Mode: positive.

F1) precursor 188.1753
72.081 = 1.00 [C4H10N+]
100.076 = 0.62 [C5H10NO+ (piece *CCCNC(C)=O)]
171.149 = 0.61 [C9H19N2O+ loss of NH3]
188.175 = 0.60 [C9H22N3O+ precursor]
114.091 = 0.23 [C6H12NO+ (piece *CCCCNC(C)=O)]
58.066 = 0.19 [C3H8N+]
117.102 = 0.08 [C5H13N2O+ loss of C4H9N]
179.203 = 0.07
112.112 = 0.07 [C7H14N+ loss of C2H8N2O]
179.211 = 0.06
131.117 = 0.06 [C6H15N2O+ (piece *NCCCCNC(C)=O)]
155.078 = 0.05
79.909 = 0.05
179.165 = 0.05
57.904 = 0.05
179.181 = 0.05
98.104 = 0.04
135.089 = 0.04
Annotation: [M+H]+ of C9H21N3O: N8-Acetylspermidine, CC(=O)NCCCCNCCCN. Estimated probability 0.92. It comes off at 4.5 min.
Structure candidates for C9H21N3O [M+H]+, most likely first: 0.92 N8-Acetylspermidine, CC(=O)NCCCCNCCCN; 0.08 not listed

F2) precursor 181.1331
181.133 = 1.00 [C10H17N2O+ precursor]
153.138 = 0.77 [C9H17N2+ loss of CO]
84.081 = 0.16 [C5H10N+ loss of C5H7NO]
70.065 = 0.13 [C4H8N+]
167.081 = 0.08
136.112 = 0.01
Annotation: The ion is C10H17N2O+. Estimated probability 1.00. It comes off at 4.5 min.
Structure candidates for C10H16N2O [M+H]+, most likely first: 0.09 Smipine, O=CN1CCCCC1C1=NCCC1; 0.08 O=C1C2CCCN2CC2CCCN12 (in silico); 0.83 not listed

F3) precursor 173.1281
114.091 = 1.00 [C6H12NO+ (piece *CCCCNC(C)=O)]
131.118 = 0.53 [C6H15N2O+ loss of C2H2O]
72.081 = 0.23 [C4H10N+]
173.128 = 0.06 [C8H17N2O2+ precursor]
57.070 = 0.06
72.045 = 0.04 [C3H6NO+]
113.107 = 0.03 [C6H13N2+ loss of C2H4O2]
86.096 = 0.03
166.907 = 0.01
Annotation: [M+H]+, C8H16N2O2, CC(=O)NCCCCNC(C)=O, N-(4-acetamidobutyl)acetamide [level 2]. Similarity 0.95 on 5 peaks. It comes off at 4.5 min.

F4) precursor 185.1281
185.128 = 1.00 [C9H17N2O2+ precursor]
86.097 = 0.41 [C5H12N+ loss of C4H5NO2]
153.102 = 0.27 [C8H13N2O+ loss of CH4O]
99.092 = 0.18 [C5H11N2+ loss of C4H6O2]
125.107 = 0.14 [C7H13N2+ loss of C2H4O2]
167.118 = 0.11 [C9H15N2O+ loss of H2O]
84.081 = 0.11 [C5H10N+]
135.087 = 0.05
57.070 = 0.05 [C4H9+]
74.060 = 0.04 [C3H8NO+]
179.199 = 0.04
179.173 = 0.04
94.016 = 0.04
179.223 = 0.04
126.091 = 0.04 [C7H12NO+ loss of C2H5NO]
179.232 = 0.04
63.001 = 0.03
75.988 = 0.03
Annotation: The ion is C9H17N2O2+. Estimated probability 1.00. It comes off at 4.5 min.

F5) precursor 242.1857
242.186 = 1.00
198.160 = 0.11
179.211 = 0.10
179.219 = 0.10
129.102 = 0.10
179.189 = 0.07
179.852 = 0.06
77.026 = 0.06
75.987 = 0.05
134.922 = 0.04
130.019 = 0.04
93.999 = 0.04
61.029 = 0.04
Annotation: No confident match or formula. It comes off at 4.5 min.

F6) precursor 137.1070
137.107 = 1.00 [C8H13N2+ precursor]
95.060 = 0.34 [C5H7N2+ loss of C3H6]
96.068 = 0.25
75.986 = 0.04
83.060 = 0.04 [C4H7N2+ loss of C4H6]
Annotation: Ion C8H13N2+, likely [M+H]+ of C8H12N2; structure open. Estimated probability 0.93. It comes off at 4.5 min.

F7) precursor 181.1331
181.133 = 1.00 [C10H17N2O+ precursor]
153.138 = 0.81 [C9H17N2+ loss of CO]
84.081 = 0.21 [C5H10N+ loss of C5H7NO]
70.065 = 0.14 [C4H8N+]
167.081 = 0.08
136.112 = 0.01
98.060 = 0.01
Annotation: The ion is C10H17N2O+. Estimated probability 1.00. It comes off at 4.5 min.

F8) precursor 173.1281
114.091 = 1.00 [C6H12NO+ (piece *CCCCNC(C)=O)]
131.118 = 0.48 [C6H15N2O+ loss of C2H2O]
72.081 = 0.24 [C4H10N+]
57.070 = 0.09
173.128 = 0.08 [C8H17N2O2+ precursor]
113.107 = 0.04 [C6H13N2+ loss of C2H4O2]
72.045 = 0.03 [C3H6NO+]
86.096 = 0.03
83.086 = 0.02
70.081 = 0.02
123.900 = 0.02
170.995 = 0.02
61.047 = 0.01
Annotation: C8H16N2O2, seen as [M+H]+. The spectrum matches N-(4-acetamidobutyl)acetamide, CC(=O)NCCCCNC(C)=O (MSI level 2). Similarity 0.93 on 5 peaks. It comes off at 4.5 min.

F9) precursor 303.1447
110.071 = 1.00 [C5H8N3+]
303.145 = 0.24 [C15H19N4O3+ precursor]
285.133 = 0.16 [C15H17N4O2+ loss of H2O]
257.139 = 0.10 [C14H17N4O+ loss of CH2O2]
138.066 = 0.07 [C6H8N3O+]
156.077 = 0.07 [C6H10N3O2+]
75.985 = 0.06
214.852 = 0.05
152.186 = 0.05
73.884 = 0.05
54.892 = 0.04
Annotation: Ion C15H19N4O3+, likely [M+H]+ of C15H18N4O3; structure open. Class: Carboxylic acids and derivatives. Estimated probability 0.98. It comes off at 4.5 min.
Structure candidates for C15H18N4O3 [M+H]+, most likely first: 0.18 Histidinyl-Phenylalanine, NC(Cc1cnc[nH]1)C(=O)NC(Cc1ccccc1)C(=O)O; 0.04 Phe-his, NC(Cc1ccccc1)C(=O)NC(Cc1cnc[nH]1)C(=O)O; 0.78 not listed

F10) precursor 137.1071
137.107 = 1.00 [C8H13N2+ precursor]
95.060 = 0.25 [C5H7N2+ loss of C3H6]
96.068 = 0.20
99.077 = 0.04
75.985 = 0.04
123.875 = 0.03
83.061 = 0.03 [C4H7N2+ loss of C4H6]
91.006 = 0.03
51.937 = 0.03
55.055 = 0.02 [C4H7+ loss of C4H6N2]
Annotation: Ion C8H13N2+, likely [M+H]+ of C8H12N2; structure open. Estimated probability 0.99. It comes off at 4.5 min.
Structure candidates for C8H12N2 [M+H]+, most likely first: 0.33 2-Isopropyl-5-methylpyrazine, Cc1cnc(C(C)C)cn1; 0.67 not listed

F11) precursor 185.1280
185.128 = 1.00 [C9H17N2O2+ precursor]
153.102 = 0.26 [C8H13N2O+ loss of CH4O]
99.092 = 0.21 [C5H11N2+ loss of C4H6O2]
86.097 = 0.16 [C5H12N+ loss of C4H5NO2]
125.107 = 0.14 [C7H13N2+ loss of C2H4O2]
167.117 = 0.13 [C9H15N2O+ loss of H2O]
84.081 = 0.07 [C5H10N+]
57.070 = 0.04 [C4H9+]
179.219 = 0.04
179.159 = 0.04
179.210 = 0.04
179.229 = 0.03
123.890 = 0.03
157.132 = 0.03 [C8H17N2O+ loss of CO]
82.065 = 0.03 [C5H8N+]
123.879 = 0.03
74.060 = 0.03 [C3H8NO+]
82.062 = 0.02
Annotation: The ion is C9H17N2O2+. Estimated probability 1.00. It comes off at 4.5 min.

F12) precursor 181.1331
181.133 = 1.00 [C10H17N2O+ precursor]
153.138 = 0.98 [C9H17N2+ loss of CO]
84.081 = 0.21 [C5H10N+ loss of C5H7NO]
70.065 = 0.16 [C4H8N+]
167.081 = 0.09
136.112 = 0.02
Annotation: The ion is C10H17N2O+. Estimated probability 1.00. It comes off at 4.5 min.
Structure candidates for C10H16N2O [M+H]+, most likely first: 0.09 Smipine, O=CN1CCCCC1C1=NCCC1; 0.08 O=C1C2CCCN2CC2CCCN12 (in silico); 0.83 not listed

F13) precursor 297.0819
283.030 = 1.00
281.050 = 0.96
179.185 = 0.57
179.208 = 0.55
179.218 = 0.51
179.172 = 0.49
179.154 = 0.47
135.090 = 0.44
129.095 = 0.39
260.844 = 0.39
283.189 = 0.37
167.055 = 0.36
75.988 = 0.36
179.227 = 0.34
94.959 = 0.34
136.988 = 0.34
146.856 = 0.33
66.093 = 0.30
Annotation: Unassigned. It comes off at 4.5 min.

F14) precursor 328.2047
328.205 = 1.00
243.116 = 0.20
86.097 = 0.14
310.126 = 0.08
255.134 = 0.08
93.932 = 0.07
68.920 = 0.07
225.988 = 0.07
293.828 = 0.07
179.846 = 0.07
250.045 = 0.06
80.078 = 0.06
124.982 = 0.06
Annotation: Unknown. It comes off at 4.5 min.

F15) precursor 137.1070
137.107 = 1.00 [C8H13N2+ precursor]
95.060 = 0.29 [C5H7N2+ loss of C3H6]
96.068 = 0.20
75.980 = 0.05
123.879 = 0.04
85.079 = 0.04
65.960 = 0.04
85.954 = 0.04
Annotation: Ion C8H13N2+, likely [M+H]+ of C8H12N2; structure open. Estimated probability 0.96. It comes off at 4.6 min.

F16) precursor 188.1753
72.081 = 1.00 [C4H10N+]
171.149 = 0.80 [C9H19N2O+ loss of NH3]
188.175 = 0.75 [C9H22N3O+ precursor]
100.076 = 0.68 [C5H10NO+ (piece *CCCNC(C)=O)]
114.091 = 0.36 [C6H12NO+ (piece *CCCCNC(C)=O)]
58.066 = 0.23 [C3H8N+]
117.102 = 0.10 [C5H13N2O+ loss of C4H9N]
179.216 = 0.09
112.112 = 0.09 [C7H14N+ loss of C2H8N2O]
179.140 = 0.07
179.207 = 0.07
179.848 = 0.06
179.225 = 0.05
155.075 = 0.05
92.980 = 0.05
57.994 = 0.05
179.155 = 0.04
Annotation: [M+H]+ of C9H21N3O: N8-Acetylspermidine, CC(=O)NCCCCNCCCN. Estimated probability 0.92. It comes off at 4.6 min.
Structure candidates for C9H21N3O [M+H]+, most likely first: 0.92 N8-Acetylspermidine, CC(=O)NCCCCNCCCN; 0.08 not listed

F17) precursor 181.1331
153.138 = 1.00 [C9H17N2+ loss of CO]
181.133 = 0.93 [C10H17N2O+ precursor]
84.081 = 0.23 [C5H10N+ loss of C5H7NO]
70.065 = 0.18 [C4H8N+]
167.081 = 0.06
136.112 = 0.02
Annotation: The ion is C10H17N2O+. Estimated probability 1.00. It comes off at 4.6 min.
Structure candidates for C10H16N2O [M+H]+, most likely first: 0.09 Smipine, O=CN1CCCCC1C1=NCCC1; 0.08 O=C1C2CCCN2CC2CCCN12 (in silico); 0.83 not listed

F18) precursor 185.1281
185.128 = 1.00 [C9H17N2O2+ precursor]
153.102 = 0.25 [C8H13N2O+ loss of CH4O]
99.092 = 0.19 [C5H11N2+ loss of C4H6O2]
125.107 = 0.16 [C7H13N2+ loss of C2H4O2]
86.097 = 0.12 [C5H12N+ loss of C4H5NO2]
167.117 = 0.11 [C9H15N2O+ loss of H2O]
84.081 = 0.10 [C5H10N+]
179.213 = 0.04
75.984 = 0.03
74.060 = 0.03 [C3H8NO+]
179.204 = 0.03
87.044 = 0.03 [C4H7O2+ loss of C5H10N2]
179.222 = 0.02
179.155 = 0.02
135.103 = 0.02
59.050 = 0.02 [C3H7O+]
179.190 = 0.02
154.100 = 0.02
Annotation: The ion is C9H17N2O2+. Estimated probability 1.00. It comes off at 4.6 min.

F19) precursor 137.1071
137.107 = 1.00 [C8H13N2+ precursor]
95.060 = 0.30 [C5H7N2+ loss of C3H6]
96.068 = 0.25
123.850 = 0.04
68.923 = 0.03
Annotation: Ion C8H13N2+, likely [M+H]+ of C8H12N2; structure open. Estimated probability 0.94. It comes off at 4.6 min.

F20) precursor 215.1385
116.070 = 1.00 [C5H10NO2+ (piece *N1CCCC1C(=O)O)]
72.081 = 0.76 [C4H10N+ valine immonium]
70.065 = 0.15 [C4H8N+ pyrrolinium (proline/pyrrolidine immonium)]
215.139 = 0.13 [C10H19N2O3+ precursor]
179.198 = 0.09
179.190 = 0.06
135.088 = 0.06
179.151 = 0.06
55.055 = 0.06 [C4H7+]
86.096 = 0.05 [C5H12N+]
123.832 = 0.05
68.921 = 0.05
179.207 = 0.04
163.872 = 0.04
Annotation: C10H18N2O3, seen as [M+H]+. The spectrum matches Valylproline, CC(C)C(N)C(=O)N1CCCC1C(=O)O (MSI level 2). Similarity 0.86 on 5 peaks. It comes off at 4.6 min.

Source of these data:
Run type: pooled QC
Method: positive ionization, MS/MS, C18 HPLC-HRMS
Data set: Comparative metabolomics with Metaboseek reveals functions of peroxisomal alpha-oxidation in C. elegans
